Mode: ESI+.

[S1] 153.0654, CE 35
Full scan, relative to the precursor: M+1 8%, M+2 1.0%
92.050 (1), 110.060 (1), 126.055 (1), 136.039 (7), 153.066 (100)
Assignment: C7H9N2O2+; most likely C7H8N2O2 as [M+H]+. No structure assigned. Retention time: 165 s.
Ranked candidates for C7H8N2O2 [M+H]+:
- N1-Methyl-4-pyridone-3-carboxamide, Cn1ccc(=O)c(C(N)=O)c1: 0.32
- not listed: 0.68
Peaks:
- 153.066 = C7H9N2O2+ (precursor)
- 136.039 = C7H6NO2+
- 126.055 = C6H8NO2+
- 110.060 = C6H8NO+
- 92.050 = C6H6N+

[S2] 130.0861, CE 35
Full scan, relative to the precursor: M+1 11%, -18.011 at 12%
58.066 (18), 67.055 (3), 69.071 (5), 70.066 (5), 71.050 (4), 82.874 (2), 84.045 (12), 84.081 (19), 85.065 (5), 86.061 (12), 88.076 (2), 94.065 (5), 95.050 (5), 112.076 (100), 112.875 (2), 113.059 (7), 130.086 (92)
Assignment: C6H12NO2+; most likely C6H11NO2 as [M+H]+. No structure assigned. Retention time: 177 s.
Peaks:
- 130.086 = C6H12NO2+ (precursor)
- 113.059 = C6H9O2+
- 112.076 = C6H10NO+
- 95.050 = C6H7O+
- 94.065 = C6H8N+
- 86.061 = C4H8NO+
- 85.065 = C5H9O+
- 84.081 = C5H10N+
- 84.045 = C4H6NO+
- 71.050 = C4H7O+
- 70.066 = C4H8N+
- 69.071 = C5H9+
- 58.066 = C3H8N+

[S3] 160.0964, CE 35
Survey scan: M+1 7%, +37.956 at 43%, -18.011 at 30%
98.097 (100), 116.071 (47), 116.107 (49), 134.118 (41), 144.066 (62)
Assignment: Composition C7H14NO3+; not identified further. Retention time: 200 s.
Peaks:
- 144.066 = C6H10NO3+
- 116.107 = C6H14NO+
- 116.071 = C5H10NO2+
- 98.097 = C6H12N+

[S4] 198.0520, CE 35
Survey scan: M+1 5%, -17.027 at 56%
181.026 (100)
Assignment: Composition C5H13NO5P+; not identified further. Likely class: Organic phosphoric acids and derivatives. Retention time: 146 s.
Ranked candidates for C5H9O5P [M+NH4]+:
- O=P12OCC(CO)(CO1)CO2: 0.27
- not listed: 0.73
Peaks:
- 181.026 = C5H10O5P+

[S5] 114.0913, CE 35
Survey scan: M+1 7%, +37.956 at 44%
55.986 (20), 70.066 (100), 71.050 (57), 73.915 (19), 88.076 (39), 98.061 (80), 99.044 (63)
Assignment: Composition C6H12NO+; not identified further. Retention time: 181 s.
Peaks:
- 98.061 = C5H8NO+
- 88.076 = C4H10NO+
- 71.050 = C4H7O+
- 70.066 = C4H8N+

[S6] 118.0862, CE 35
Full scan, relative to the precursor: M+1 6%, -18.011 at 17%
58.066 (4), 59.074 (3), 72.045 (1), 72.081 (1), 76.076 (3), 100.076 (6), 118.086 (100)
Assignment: Composition C5H12NO2+; not identified further. Likely class: Carboxylic acids and derivatives. Retention time: 159 s.
Peaks:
- 118.086 = C5H12NO2+ (precursor)
- 100.076 = C5H10NO+
- 76.076 = C3H10NO+
- 72.081 = C4H10N+
- 72.045 = C3H6NO+
- 58.066 = C3H8N+

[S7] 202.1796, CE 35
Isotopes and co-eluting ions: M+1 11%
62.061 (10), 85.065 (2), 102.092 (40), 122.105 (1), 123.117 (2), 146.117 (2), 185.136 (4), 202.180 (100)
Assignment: 4-Hydroxy-1-(2-hydroxyethyl)-2,2,6,6-tetramethylpiperidine, C11H23NO2, [M+H]+, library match (level 2). SMILES CC1(C)CC(O)CC(C)(C)N1CCO. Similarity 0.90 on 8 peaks. Retention time: 181 s.
Peaks:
- 202.180 = C11H24NO2+ (precursor)
- 146.117 = C7H16NO2+
- 123.117 = C9H15+
- 102.092 = C5H12NO+
- 85.065 = C5H9O+
- 62.061 = C2H8NO+

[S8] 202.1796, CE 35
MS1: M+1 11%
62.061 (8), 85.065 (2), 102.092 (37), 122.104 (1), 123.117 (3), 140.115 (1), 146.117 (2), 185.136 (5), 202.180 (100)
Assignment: Putatively 4-Hydroxy-1-(2-hydroxyethyl)-2,2,6,6-tetramethylpiperidine (C11H23NO2, [M+H]+): CC1(C)CC(O)CC(C)(C)N1CCO. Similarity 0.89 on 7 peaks. Retention time: 153 s.
Peaks:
- 202.180 = C11H24NO2+ (precursor)
- 146.117 = C7H16NO2+
- 123.117 = C9H15+
- 102.092 = C5H12NO+
- 85.065 = C5H9O+
- 62.061 = C2H8NO+

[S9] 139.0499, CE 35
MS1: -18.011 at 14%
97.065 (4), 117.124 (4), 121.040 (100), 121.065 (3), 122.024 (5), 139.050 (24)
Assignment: C6H7N2O2+; most likely C6H6N2O2 as [M+H]+. No structure assigned. Retention time: 174 s.
Ranked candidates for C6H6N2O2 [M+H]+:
- Urocanic acid, O=C(O)C=Cc1cnc[nH]1: 0.32
- Nicoxamat, O=C(NO)c1cccnc1: 0.11
- 2-aminonicotinic acid, Nc1ncccc1C(=O)O: 0.10
- not listed: 0.47
Peaks:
- 139.050 = C6H7N2O2+ (precursor)
- 122.024 = C6H4NO2+
- 121.040 = C6H5N2O+

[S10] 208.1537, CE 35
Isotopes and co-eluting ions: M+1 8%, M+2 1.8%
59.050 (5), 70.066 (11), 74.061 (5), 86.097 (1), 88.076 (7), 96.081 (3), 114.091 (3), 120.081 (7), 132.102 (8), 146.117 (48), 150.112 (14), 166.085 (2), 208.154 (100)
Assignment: Composition C9H22NO4+; not identified further. Retention time: 150 s.
Peaks:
- 208.154 = C9H22NO4+ (precursor)
- 150.112 = C6H16NO3+
- 146.117 = C7H16NO2+
- 132.102 = C6H14NO2+
- 120.081 = C8H10N+
- 114.091 = C6H12NO+
- 96.081 = C6H10N+
- 88.076 = C4H10NO+
- 74.061 = C3H8NO+
- 70.066 = C4H8N+
- 59.050 = C3H7O+

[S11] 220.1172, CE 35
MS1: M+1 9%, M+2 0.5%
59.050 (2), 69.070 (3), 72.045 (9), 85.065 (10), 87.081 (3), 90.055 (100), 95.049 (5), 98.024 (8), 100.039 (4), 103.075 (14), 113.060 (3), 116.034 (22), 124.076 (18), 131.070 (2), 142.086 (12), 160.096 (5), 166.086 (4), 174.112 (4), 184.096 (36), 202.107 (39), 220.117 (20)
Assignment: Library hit: pantothenic acid; C9H17NO5; [M+H]+; CC(C)(CO)C(O)C(=O)NCCC(=O)O. Compound class: Organooxygen compounds. Retention time: 200 s.
Peaks:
- 220.117 = C9H18NO5+ (precursor)
- 202.107 = C9H16NO4+
- 184.096 = C9H14NO3+
- 174.112 = C8H16NO3+
- 166.086 = C9H12NO2+
- 160.096 = C7H14NO3+ (*CNC(=O)C(O)C(C)(C)CO)
- 142.086 = C7H12NO2+
- 131.070 = C6H11O3+ (*C(=O)C(O)C(C)(C)CO)
- 124.076 = C7H10NO+
- 116.034 = C4H6NO3+ (*C(=O)NCCC(=O)O)
- 113.060 = C6H9O2+
- 103.075 = C5H11O2+ (*C(O)C(C)(C)CO)
- 100.039 = C4H6NO2+
- 98.024 = C4H4NO2+
- 95.049 = C6H7O+
- 90.055 = C3H8NO2+
- 87.081 = C5H11O+
- 85.065 = C5H9O+
- 72.045 = C3H6NO+
- 69.070 = C5H9+
- 59.050 = C3H7O+

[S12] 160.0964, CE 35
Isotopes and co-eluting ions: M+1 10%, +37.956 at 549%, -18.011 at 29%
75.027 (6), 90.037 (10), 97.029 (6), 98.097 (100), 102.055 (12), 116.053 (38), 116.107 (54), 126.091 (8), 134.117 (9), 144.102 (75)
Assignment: Composition C7H14NO3+; not identified further. Retention time: 156 s.
Peaks:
- 116.107 = C6H14NO+
- 102.055 = C4H8NO2+
- 98.097 = C6H12N+
- 97.029 = C5H5O2+

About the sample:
Sample origin: Mus musculus
MS platform: Thermo Q Exactive Orbitrap
Genotype: wild type dam
Time: embryonic day 10
Treatment: 13C-glucose infusion of dam for 3 hours
Material: maternal serum
Health: normal pregnancy (euglycemic)
Title: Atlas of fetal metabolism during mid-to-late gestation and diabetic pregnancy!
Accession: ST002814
